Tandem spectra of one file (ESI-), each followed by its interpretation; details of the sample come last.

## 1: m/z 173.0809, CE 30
173.0809 Th, 1000 C8H13O4- precursor | 129.0908 Th, 790 C7H13O2- (CO2 lost) | 111.0797 Th, 153 C7H11O- (CH2O3 lost) | 70.9312 Th, 128 | 132.9887 Th, 117 | 155.0337 Th, 112 | 128.8768 Th, 109 | 152.9960 Th, 100 | 87.0075 Th, 64 C3H3O3- (C5H10O lost) | 104.9944 Th, 42 | 145.0285 Th, 36 | 64.9044 Th, 34
Assignment: C8H13O4-; most likely C8H14O4 as [M-H]-. No structure assigned. Elutes at 9.2 min.
Chance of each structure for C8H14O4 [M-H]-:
- 2-Propylglutaric acid, CCCC(CCC(=O)O)C(=O)O: 0.06
- 3-ethyl-3-methylpentanedioic acid, CCC(C)(CC(=O)O)CC(=O)O: 0.04
- not listed: 0.90

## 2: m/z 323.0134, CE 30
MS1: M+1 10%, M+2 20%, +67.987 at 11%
219.0053 Th, 1000 | 198.9982 Th, 786 C2H7F3O5P- | 239.0098 Th, 232 C7H9FO6P- (CH2F2O2 lost) | 262.9949 Th, 171 | 242.9878 Th, 119 C3H7F3O7P- (C5H4O lost) | 192.9874 Th, 104 C3H5F3O4P- | 214.9943 Th, 84 C4H8O8P- | 282.9780 Th, 81 | 178.9905 Th, 69 | 234.9991 Th, 55 | 303.0088 Th, 50 | 78.9574 Th, 50 O3P- | 200.0007 Th, 39 | 71.0083 Th, 39 | 112.9837 Th, 36
Assignment: Formula only (level 4): ion C8H11F3O8P-; adduct uncertain. Elutes at 10.6 min.

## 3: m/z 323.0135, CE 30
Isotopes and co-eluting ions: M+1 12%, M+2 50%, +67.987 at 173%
282.9798 Th, 1000 C5H7F3O8P- (C3H4 lost) | 198.9981 Th, 464 C2H7F3O5P- | 216.9880 Th, 388 C7H6O6P- | 302.9846 Th, 382 | 219.0054 Th, 361 | 192.9875 Th, 240 C3H5F3O4P- | 262.9926 Th, 211 C6H7F3O6P- (C2H4O2 lost) | 254.9866 Th, 208 | 242.9878 Th, 196 C3H7F3O7P- (C5H4O lost) | 239.0099 Th, 126 C7H9FO6P- (CH2F2O2 lost) | 236.9969 Th, 108 C4H8F2O7P- (C4H3FO lost) | 214.9943 Th, 74 C4H8O8P- | 154.9916 Th, 65 | 223.0003 Th, 55 | 178.9905 Th, 53 | 308.9482 Th, 51 | 92.9947 Th, 51 C3F3- | 68.9943 Th, 51 CF3- | 175.0194 Th, 49 C7H5F2O3- | 217.9884 Th, 48 | 110.0716 Th, 47
Assignment: Level 4: C8H11F3O8P-. Elutes at 12.4 min.

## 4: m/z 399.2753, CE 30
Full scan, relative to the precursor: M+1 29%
87.0075 Th, 1000 C3H3O3- | 255.2335 Th, 528 | 99.0435 Th, 501 C5H7O2- | 331.2686 Th, 93 | 85.0281 Th, 55 C4H5O2- | 231.0050 Th, 52 | 378.9884 Th, 51 | 143.0332 Th, 49 C6H7O4- | 318.9772 Th, 46 | 255.0059 Th, 44 | 256.2347 Th, 41 | 338.9897 Th, 39 | 57.0329 Th, 38 | 210.9993 Th, 38 | 358.9904 Th, 34 | 177.9390 Th, 26 | 244.7868 Th, 24 | 286.7677 Th, 24 | 139.1083 Th, 24 | 159.8102 Th, 24
Assignment: C22H39O6-; most likely C22H40O6 as [M-H]-. No structure assigned. Elutes at 18.0 min.

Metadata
Organism: Homo sapiens
Instrument: Agilent 6545 QTOF
Study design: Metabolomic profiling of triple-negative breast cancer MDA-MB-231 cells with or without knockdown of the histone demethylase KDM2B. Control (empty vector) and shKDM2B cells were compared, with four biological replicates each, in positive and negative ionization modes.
Sample metadata: strain: MDA-MB-231; material: breast cancer cells; extract: 80% methanol; genotype: KDM2B knockdown (shKDM2B); chromatography: Reversed phase; Agilent InfityLab Poroshell 120 SB-C18 (100 x 2.1mm, 2.7um)
Data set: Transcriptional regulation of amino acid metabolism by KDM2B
